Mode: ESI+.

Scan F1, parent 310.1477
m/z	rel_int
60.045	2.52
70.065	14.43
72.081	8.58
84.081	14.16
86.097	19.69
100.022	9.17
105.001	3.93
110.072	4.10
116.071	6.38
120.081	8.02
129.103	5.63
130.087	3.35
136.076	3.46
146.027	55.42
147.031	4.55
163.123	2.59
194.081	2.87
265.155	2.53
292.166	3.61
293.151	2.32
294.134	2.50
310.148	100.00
Formula C16H23NO3S ([M+H]+), rings plus double bonds: 6. No structure assigned. tR 2.0 min.
Peaks:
- 60.045: C2H6NO+
- 70.065: C4H8N+
- 72.081: C4H10N+
- 84.081: C5H10N+
- 86.097: C5H12N+
- 100.022: C4H6NS+
- 105.001: C3H5O2S+
- 116.071: C5H10NO2+
- 120.081: C8H10N+
- 130.087: C6H12NO2+
- 136.076: C8H10NO+
- 146.027: C5H8NO2S+
- 194.081: C10H12NO3+
- 310.148: precursor

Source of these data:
Source: Homo sapiens
Acquired on: Q Exactive
Preparation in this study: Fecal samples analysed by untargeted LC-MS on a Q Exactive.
Material: feces
Clinical group: inflammatory bowel disease
Data set: IBD Stool Samples Metabolomics
Tags: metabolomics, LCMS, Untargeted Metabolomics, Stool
